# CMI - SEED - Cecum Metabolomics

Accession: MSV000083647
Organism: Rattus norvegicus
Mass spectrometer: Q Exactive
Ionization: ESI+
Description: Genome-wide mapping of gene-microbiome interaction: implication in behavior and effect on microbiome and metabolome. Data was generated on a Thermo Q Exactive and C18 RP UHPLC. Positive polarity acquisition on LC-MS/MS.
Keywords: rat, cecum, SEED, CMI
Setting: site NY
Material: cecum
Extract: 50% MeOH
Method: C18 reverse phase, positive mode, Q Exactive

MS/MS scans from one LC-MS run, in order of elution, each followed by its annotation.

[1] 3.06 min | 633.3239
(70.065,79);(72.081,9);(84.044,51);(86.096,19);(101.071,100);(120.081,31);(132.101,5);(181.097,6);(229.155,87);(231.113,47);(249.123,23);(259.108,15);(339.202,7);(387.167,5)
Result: C30H45N6O9+; most likely C30H44N6O9 as [M+H]+. No structure assigned. Confidence 0.97.
Assigned peaks: 259.108 = C14H15N2O3+ | 249.123 = C13H17N2O3+ | 231.113 = C13H15N2O2+ | 229.155 = C11H21N2O3+ | 181.097 = C9H13N2O2+ | 132.101 = C6H14NO2+ | 120.081 = C8H10N+ | 101.071 = C4H9N2O+ | 86.096 = C5H12N+ | 84.044 = C4H6NO+ | 72.081 = C4H10N+ | 70.065 = C4H8N+

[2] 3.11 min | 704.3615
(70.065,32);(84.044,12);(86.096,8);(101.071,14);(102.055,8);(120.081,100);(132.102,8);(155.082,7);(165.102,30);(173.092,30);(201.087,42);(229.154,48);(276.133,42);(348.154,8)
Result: The ion is C33H50N7O10+. Likely class: Polypeptides. Confidence 0.96.
Assigned peaks: 276.133 = C14H18N3O3+ | 229.154 = C11H21N2O3+ | 201.087 = C8H13N2O4+ | 173.092 = C7H13N2O3+ | 165.102 = C9H13N2O+ | 155.082 = C7H11N2O2+ | 132.102 = C6H14NO2+ | 120.081 = C8H10N+ | 102.055 = C4H8NO2+ | 101.071 = C4H9N2O+ | 86.096 = C5H12N+ | 84.044 = C4H6NO+ | 70.065 = C4H8N+

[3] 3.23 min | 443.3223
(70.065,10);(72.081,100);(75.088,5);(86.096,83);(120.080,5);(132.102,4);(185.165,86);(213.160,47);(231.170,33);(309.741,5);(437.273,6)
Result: C22H43N4O5+; most likely C22H42N4O5 as [M+H]+. No structure assigned. Confidence 0.99.
Ranked candidates for C22H42N4O5 [M+H]+: CC(C)CC(NC(=O)C(NC(=O)C(CC(C)C)NC(=O)C(N)C(C)C)C(C)C)C(=O)O 0.11 | other 0.89
Assigned peaks: 231.170 = C11H23N2O3+ | 213.160 = C11H21N2O2+ | 185.165 = C10H21N2O+ | 132.102 = C6H14NO2+ | 120.080 = C8H10N+ | 86.096 = C5H12N+ | 72.081 = C4H10N+ | 70.065 = C4H8N+

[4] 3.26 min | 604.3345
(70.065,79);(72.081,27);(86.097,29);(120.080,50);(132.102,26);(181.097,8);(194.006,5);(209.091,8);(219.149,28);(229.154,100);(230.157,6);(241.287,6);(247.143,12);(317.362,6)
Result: The ion is C30H46N5O8+. Confidence 0.95.
Assigned peaks: 247.143 = C14H19N2O2+ | 229.154 = C11H21N2O3+ | 219.149 = C13H19N2O+ | 181.097 = C9H13N2O2+ | 132.102 = C6H14NO2+ | 120.080 = C8H10N+ | 86.097 = C5H12N+ | 72.081 = C4H10N+ | 70.065 = C4H8N+

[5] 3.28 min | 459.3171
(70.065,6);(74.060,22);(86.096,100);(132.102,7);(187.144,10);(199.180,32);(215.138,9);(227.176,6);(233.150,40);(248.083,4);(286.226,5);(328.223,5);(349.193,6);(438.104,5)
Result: C22H43N4O6+; most likely C22H42N4O6 as [M+H]+. No structure assigned. Likely class: Polypeptides. Confidence 0.98.
Assigned peaks: 328.223 = C16H30N3O4+ | 233.150 = C10H21N2O4+ | 227.176 = C12H23N2O2+ | 215.138 = C10H19N2O3+ | 199.180 = C11H23N2O+ | 187.144 = C9H19N2O2+ | 132.102 = C6H14NO2+ | 86.096 = C5H12N+ | 74.060 = C3H8NO+ | 70.065 = C4H8N+

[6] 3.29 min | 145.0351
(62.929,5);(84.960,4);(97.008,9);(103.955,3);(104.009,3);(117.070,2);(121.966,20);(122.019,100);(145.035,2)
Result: Unknown.

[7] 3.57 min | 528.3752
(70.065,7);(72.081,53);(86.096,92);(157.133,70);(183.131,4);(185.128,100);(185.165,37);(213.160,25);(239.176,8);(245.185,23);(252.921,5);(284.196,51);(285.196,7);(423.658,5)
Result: C26H50N5O6+; most likely C26H49N5O6 as [M+H]+. No structure assigned. Confidence 0.99.
Assigned peaks: 285.196 = C18H25N2O+ | 284.196 = C14H26N3O3+ | 245.185 = C12H25N2O3+ | 239.176 = C13H23N2O2+ | 213.160 = C11H21N2O2+ | 185.165 = C10H21N2O+ | 185.128 = C9H17N2O2+ | 157.133 = C8H17N2O+ | 86.096 = C5H12N+ | 72.081 = C4H10N+ | 70.065 = C4H8N+

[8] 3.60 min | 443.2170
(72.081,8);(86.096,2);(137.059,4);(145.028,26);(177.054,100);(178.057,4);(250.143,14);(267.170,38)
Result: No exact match. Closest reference: Diferuloyl putrescine, COc1cc(C=CC(=O)NCCCCNC(=O)C=Cc2ccc(O)c(OC)c2)ccc1O ([M+H]+ 441.2020), shifted by +2.0157 (+H2). So [M+H]+ of C24H30N2O6. Reads as two more hydrogens (a reduced form). The formula is firmer than the structure.
Assigned peaks: 267.170 = C14H23N2O3+ | 250.143 = C14H20NO3+ | 177.054 = C10H9O3+ | 145.028 = C9H5O2+

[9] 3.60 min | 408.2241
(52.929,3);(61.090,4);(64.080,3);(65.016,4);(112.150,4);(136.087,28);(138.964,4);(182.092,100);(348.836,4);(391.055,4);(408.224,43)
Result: No confident match or formula.

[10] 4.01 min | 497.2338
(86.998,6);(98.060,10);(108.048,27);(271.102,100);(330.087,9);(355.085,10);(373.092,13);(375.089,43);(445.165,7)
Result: Unknown.

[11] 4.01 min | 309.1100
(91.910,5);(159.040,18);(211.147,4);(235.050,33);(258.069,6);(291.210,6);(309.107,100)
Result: No annotation.

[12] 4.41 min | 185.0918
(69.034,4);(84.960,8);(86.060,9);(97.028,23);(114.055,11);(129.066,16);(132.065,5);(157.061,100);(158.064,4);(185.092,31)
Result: C8H13N2O3+; most likely C8H12N2O3 as [M+H]+. No structure assigned. Confidence 0.99.
Ranked candidates for C8H12N2O3 [M+H]+: barbital, CCC1(CC)C(=O)NC(=O)NC1=O 0.39 | 1,5-diethyl-1,3-diazinane-2,4,6-trione, CCC1C(=O)NC(=O)N(CC)C1=O 0.04 | 6-ethoxy-5,5-dimethylpyrimidine-2,4-dione, CCOC1=NC(=O)NC(=O)C1(C)C 0.03 | other 0.54
Assigned peaks: 185.092 = precursor | 157.061 = C6H9N2O3+ (C2H4 lost) | 132.065 = C5H10NO3+ (C3H3N lost) | 129.066 = C5H9N2O2+ (C3H4O lost) | 114.055 = C5H8NO2+ (C3H5NO lost) | 97.028 = C5H5O2+ (C3H8N2O lost) | 86.060 = C4H8NO+ (C4H5NO2 lost)

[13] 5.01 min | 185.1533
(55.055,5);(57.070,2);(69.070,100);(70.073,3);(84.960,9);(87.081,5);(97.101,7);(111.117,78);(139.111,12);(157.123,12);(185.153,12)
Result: The ion is C11H21O2+. Confidence 1.00.
Assigned peaks: 185.153 = precursor | 157.123 = C9H17O2+ (C2H4 lost) | 139.111 = C9H15O+ (C2H6O lost) | 111.117 = C8H15+ (C3H6O2 lost) | 97.101 = C7H13+ (C4H8O2 lost) | 87.081 = C5H11O+ (C6H10O lost) | 69.070 = C5H9+ | 55.055 = C4H7+

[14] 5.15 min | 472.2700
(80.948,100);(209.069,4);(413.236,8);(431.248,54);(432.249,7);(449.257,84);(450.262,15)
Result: Unknown.

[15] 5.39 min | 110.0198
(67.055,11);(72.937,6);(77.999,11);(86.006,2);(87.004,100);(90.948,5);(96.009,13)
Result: Unknown.

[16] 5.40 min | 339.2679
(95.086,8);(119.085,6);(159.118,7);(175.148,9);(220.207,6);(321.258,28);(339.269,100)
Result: Tentative composition C24H35O+. Confidence 0.59.
Assigned peaks: 339.269 = precursor | 321.258 = C24H33+ (H2O lost) | 175.148 = C13H19+ | 119.085 = C9H11+ | 95.086 = C7H11+

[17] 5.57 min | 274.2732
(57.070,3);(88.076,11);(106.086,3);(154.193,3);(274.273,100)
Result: The ion is C16H36NO2+. Confidence 1.00.
Ranked candidates: Palmitic acid, CCCCCCCCCCCCCCCC(=O)O as [M+NH4]+ 0.30 | Lauryldiethanolamine, CCCCCCCCCCCCN(CCO)CCO as [M+H]+ 0.30 | other 0.40
Assigned peaks: 274.273 = precursor | 106.086 = C4H12NO2+ | 88.076 = C4H10NO+ | 57.070 = C4H9+

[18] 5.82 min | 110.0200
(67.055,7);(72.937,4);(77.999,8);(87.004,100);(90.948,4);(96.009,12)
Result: Unknown.

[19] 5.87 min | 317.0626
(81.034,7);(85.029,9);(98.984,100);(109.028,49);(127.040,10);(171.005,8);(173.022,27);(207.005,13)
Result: The ion is C9H18O10P+. Confidence 1.00.
Assigned peaks: 207.005 = C6H8O6P+ | 173.022 = C3H10O6P+ | 171.005 = C3H8O6P+ | 127.040 = C6H7O3+ | 109.028 = C6H5O2+ | 98.984 = H4O4P+ | 85.029 = C4H5O2+ | 81.034 = C5H5O+

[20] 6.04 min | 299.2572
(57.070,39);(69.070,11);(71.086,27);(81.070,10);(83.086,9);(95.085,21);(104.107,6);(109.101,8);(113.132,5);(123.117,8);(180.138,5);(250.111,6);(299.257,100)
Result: The ion is C18H35O3+. Confidence 1.00.
Assigned peaks: 299.257 = precursor | 123.117 = C9H15+ | 113.132 = C8H17+ | 109.101 = C8H13+ | 95.085 = C7H11+ | 83.086 = C6H11+ | 81.070 = C6H9+ | 71.086 = C5H11+ | 69.070 = C5H9+ | 57.070 = C4H9+

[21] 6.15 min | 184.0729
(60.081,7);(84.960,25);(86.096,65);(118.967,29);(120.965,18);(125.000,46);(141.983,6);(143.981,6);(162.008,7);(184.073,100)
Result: The ion is C5H15NO4P+. Confidence 1.00.
Assigned peaks: 184.073 = precursor | 125.000 = C2H6O4P+ (C3H9N lost) | 86.096 = C5H12N+ (H3PO4 lost) | 60.081 = C3H10N+

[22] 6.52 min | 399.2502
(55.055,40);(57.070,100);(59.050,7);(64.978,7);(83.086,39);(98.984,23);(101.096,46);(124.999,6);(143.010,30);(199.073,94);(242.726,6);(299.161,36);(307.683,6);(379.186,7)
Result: The ion is C18H40O7P+. Confidence 1.00.
Assigned peaks: 299.161 = C12H28O6P+ | 199.073 = C6H16O5P+ | 143.010 = C2H8O5P+ | 124.999 = C2H6O4P+ | 101.096 = C6H13O+ | 98.984 = H4O4P+ | 83.086 = C6H11+ | 59.050 = C3H7O+ | 57.070 = C4H9+ | 55.055 = C4H7+

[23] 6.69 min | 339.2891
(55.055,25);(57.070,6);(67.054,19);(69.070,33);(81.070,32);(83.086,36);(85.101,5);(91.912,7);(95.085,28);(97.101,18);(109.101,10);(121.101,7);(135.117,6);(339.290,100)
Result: The ion is C21H39O3+. Possibly formed in the source. Confidence 1.00.
Assigned peaks: 339.290 = precursor | 135.117 = C10H15+ | 121.101 = C9H13+ | 109.101 = C8H13+ | 97.101 = C7H13+ | 95.085 = C7H11+ | 85.101 = C6H13+ | 83.086 = C6H11+ | 81.070 = C6H9+ | 69.070 = C5H9+ | 67.054 = C5H7+ | 57.070 = C4H9+ | 55.055 = C4H7+

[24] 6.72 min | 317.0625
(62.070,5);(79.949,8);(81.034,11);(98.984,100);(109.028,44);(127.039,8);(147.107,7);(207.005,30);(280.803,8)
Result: The ion is C9H18O10P+. Confidence 1.00.
Assigned peaks: 207.005 = C6H8O6P+ | 127.039 = C6H7O3+ | 109.028 = C6H5O2+ | 98.984 = H4O4P+ | 81.034 = C5H5O+

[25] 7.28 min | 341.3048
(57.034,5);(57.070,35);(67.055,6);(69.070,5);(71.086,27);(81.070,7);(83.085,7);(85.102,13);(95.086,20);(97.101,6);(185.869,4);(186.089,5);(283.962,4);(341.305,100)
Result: The ion is C21H41O3+. Confidence 1.00.
Assigned peaks: 341.305 = precursor | 97.101 = C7H13+ | 95.086 = C7H11+ | 85.102 = C6H13+ | 83.085 = C6H11+ | 81.070 = C6H9+ | 71.086 = C5H11+ | 69.070 = C5H9+ | 67.055 = C5H7+ | 57.070 = C4H9+ | 57.034 = C3H5O+

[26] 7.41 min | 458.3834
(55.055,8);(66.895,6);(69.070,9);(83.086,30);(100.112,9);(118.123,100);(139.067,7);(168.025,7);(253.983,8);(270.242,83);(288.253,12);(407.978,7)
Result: The ion is C26H52NO5+. Confidence 1.00.
Assigned peaks: 288.253 = C16H34NO3+ | 270.242 = C16H32NO2+ | 118.123 = C6H16NO+ | 100.112 = C6H14N+ | 83.086 = C6H11+ | 69.070 = C5H9+ | 55.055 = C4H7+

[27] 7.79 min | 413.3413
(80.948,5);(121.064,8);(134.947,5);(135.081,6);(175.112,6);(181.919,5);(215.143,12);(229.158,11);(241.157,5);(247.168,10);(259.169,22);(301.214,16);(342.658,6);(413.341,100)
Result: The ion is C28H45O2+. Confidence 0.97.
Assigned peaks: 413.341 = precursor | 259.169 = C17H23O2+ | 247.168 = C16H23O2+ | 229.158 = C16H21O+ | 215.143 = C15H19O+ | 175.112 = C12H15O+ | 135.081 = C9H11O+ | 121.064 = C8H9O+

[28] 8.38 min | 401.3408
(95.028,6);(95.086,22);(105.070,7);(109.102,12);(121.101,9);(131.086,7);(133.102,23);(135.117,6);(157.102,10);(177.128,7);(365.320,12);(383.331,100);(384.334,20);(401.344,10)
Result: The ion is C27H45O2+. Confidence 1.00.
Assigned peaks: 401.344 = precursor | 383.331 = C27H43O+ (H2O lost) | 365.320 = C27H41+ (2 H2O lost) | 177.128 = C12H17O+ | 157.102 = C12H13+ | 135.117 = C10H15+ | 133.102 = C10H13+ | 131.086 = C10H11+ | 121.101 = C9H13+ | 109.102 = C8H13+ | 105.070 = C8H9+ | 95.086 = C7H11+

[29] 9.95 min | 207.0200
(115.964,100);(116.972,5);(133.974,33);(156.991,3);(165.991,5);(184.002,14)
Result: Unassigned.

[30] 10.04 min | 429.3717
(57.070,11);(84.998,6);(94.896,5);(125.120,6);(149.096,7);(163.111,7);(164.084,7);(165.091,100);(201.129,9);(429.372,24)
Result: The ion is C29H49O2+. Likely class: Prenol lipids. Confidence 0.98.
Ranked candidates for C29H48O2 [M+H]+: Cc1c(C)c2c(c(C)c1O)CCC(C)(C=CCC(C)CCCC(C)CCCC(C)C)O2 0.26 | other 0.74
Assigned peaks: 429.372 = precursor | 165.091 = C10H13O2+ | 163.111 = C11H15O+ | 149.096 = C10H13O+ | 57.070 = C4H9+
